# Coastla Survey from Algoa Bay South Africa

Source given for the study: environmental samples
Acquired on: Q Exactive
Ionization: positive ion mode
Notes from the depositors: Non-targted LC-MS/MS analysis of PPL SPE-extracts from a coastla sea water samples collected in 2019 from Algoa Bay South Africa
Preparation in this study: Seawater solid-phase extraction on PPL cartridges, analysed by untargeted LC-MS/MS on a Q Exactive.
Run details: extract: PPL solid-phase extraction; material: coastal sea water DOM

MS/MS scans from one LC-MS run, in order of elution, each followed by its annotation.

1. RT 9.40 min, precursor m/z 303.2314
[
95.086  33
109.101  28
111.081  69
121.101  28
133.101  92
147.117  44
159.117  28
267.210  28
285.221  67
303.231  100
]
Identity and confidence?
Ion formula C20H31O2+; adduct and structure open.
Peak formulas, by exact mass: 95.086 = C7H11+; 109.101 = C8H13+; 111.081 = C7H11O+; 121.101 = C9H13+; 133.101 = C10H13+; 147.117 = C11H15+; 159.117 = C12H15+; 267.210 = C20H27+ (loss of 2 H2O); 285.221 = C20H29O+ (loss of H2O); 303.231 = precursor

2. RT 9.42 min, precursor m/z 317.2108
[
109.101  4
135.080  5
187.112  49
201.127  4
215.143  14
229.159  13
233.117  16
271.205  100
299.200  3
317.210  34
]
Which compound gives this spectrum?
Ion formula C20H29O3+; adduct and structure open.
Peak formulas, by exact mass: 187.112 = C13H15O+; 201.127 = C14H17O+; 215.143 = C15H19O+; 229.159 = C16H21O+ (loss of C4H8O2); 233.117 = C14H17O3+ (loss of C6H12); 271.205 = C19H27O+ (loss of CH2O2); 317.210 = precursor

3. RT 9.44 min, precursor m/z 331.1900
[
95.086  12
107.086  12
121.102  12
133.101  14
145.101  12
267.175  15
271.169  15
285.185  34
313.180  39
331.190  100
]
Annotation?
Ion formula C20H27O4+; adduct and structure open.
Peak formulas, by exact mass: 95.086 = C7H11+; 107.086 = C8H11+; 121.102 = C9H13+; 133.101 = C10H13+; 145.101 = C11H13+; 267.175 = C19H23O+ (loss of CH2O2 + H2O); 271.169 = C18H23O2+ (loss of C2H4O2); 285.185 = C19H25O2+ (loss of CH2O2); 313.180 = C20H25O3+ (loss of H2O); 331.190 = precursor

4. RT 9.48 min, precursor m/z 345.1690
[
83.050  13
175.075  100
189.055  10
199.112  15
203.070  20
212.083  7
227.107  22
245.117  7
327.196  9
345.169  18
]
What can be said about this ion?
Ion formula C20H25O5+; adduct and structure open.
Peak formulas, by exact mass: 83.050 = C5H7O+; 175.075 = C11H11O2+; 189.055 = C11H9O3+; 199.112 = C14H15O+; 203.070 = C12H11O3+; 227.107 = C15H15O2+; 245.117 = C15H17O3+; 345.169 = precursor

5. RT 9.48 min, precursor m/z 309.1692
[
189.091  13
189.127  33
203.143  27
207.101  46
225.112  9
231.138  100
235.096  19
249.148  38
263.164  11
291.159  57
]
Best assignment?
Ion formula C17H25O5+; adduct and structure open.
Peak formulas, by exact mass: 189.091 = C12H13O2+; 189.127 = C13H17O+; 203.143 = C14H19O+; 207.101 = C12H15O3+; 225.112 = C12H17O4+ (loss of C5H8O); 231.138 = C15H19O2+ (loss of C2H6O3); 235.096 = C13H15O4+ (loss of C4H10O); 249.148 = C15H21O3+ (loss of C2H4O2); 263.164 = C16H23O3+ (loss of CH2O2); 291.159 = C17H23O4+ (loss of H2O)

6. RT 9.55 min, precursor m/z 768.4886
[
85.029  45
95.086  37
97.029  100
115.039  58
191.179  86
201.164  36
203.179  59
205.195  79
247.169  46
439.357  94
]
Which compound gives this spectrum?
Level 3: related to the [M+NH4]+ ion of Zingibroside R1, CC1(C)CCC2(C(=O)O)CCC3(C)C(=CCC4C5(C)CCC(OC6OC(C(=O)O)C(O)C(O)C6OC6OC(CO)C(O)C(O)C6O)C(C)(C)C5CCC43C)C2C1, with -CO2 (-43.9898 Da). 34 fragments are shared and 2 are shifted. Formula C41H66O12, [M+NH4]+. Reads as a carboxyl group missing. Treat the relationship as a lead only.
Peak formulas, by exact mass: 85.029 = C4H5O2+; 95.086 = C7H11+; 97.029 = C5H5O2+; 115.039 = C5H7O3+; 191.179 = C14H23+; 201.164 = C15H21+; 203.179 = C15H23+; 205.195 = C15H25+; 247.169 = C16H23O2+; 439.357 = C30H47O2+

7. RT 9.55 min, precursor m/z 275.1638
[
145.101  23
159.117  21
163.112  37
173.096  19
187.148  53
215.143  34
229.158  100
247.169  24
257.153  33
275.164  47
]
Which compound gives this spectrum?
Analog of Terrecyclic Acid (C=C1C(=O)CC2C3CCC(C(=O)O)C12CC3(C)C); mass difference +26.0157, +C2H2. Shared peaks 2, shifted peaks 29. So [M+H]+ of C17H22O3. Likely change: C2H2 more (two carbons and a double bond). The formula is firmer than the structure.
Peak formulas, by exact mass: 145.101 = C11H13+; 159.117 = C12H15+; 173.096 = C12H13O+; 187.148 = C14H19+ (loss of C3H4O3); 215.143 = C15H19O+ (loss of C2H4O2); 229.158 = C16H21O+ (loss of CH2O2); 247.169 = C16H23O2+ (loss of CO); 257.153 = C17H21O2+ (loss of H2O); 275.164 = precursor

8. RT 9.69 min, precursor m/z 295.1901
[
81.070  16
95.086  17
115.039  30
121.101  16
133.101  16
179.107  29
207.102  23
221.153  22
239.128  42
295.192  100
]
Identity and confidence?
Ion formula C17H27O4+; adduct and structure open.
Peak formulas, by exact mass: 81.070 = C6H9+; 95.086 = C7H11+; 115.039 = C5H7O3+; 121.101 = C9H13+; 133.101 = C10H13+; 179.107 = C11H15O2+; 207.102 = C12H15O3+ (loss of C5H12O); 221.153 = C14H21O2+ (loss of C3H6O2); 239.128 = C13H19O4+ (loss of C4H8); 295.192 = precursor
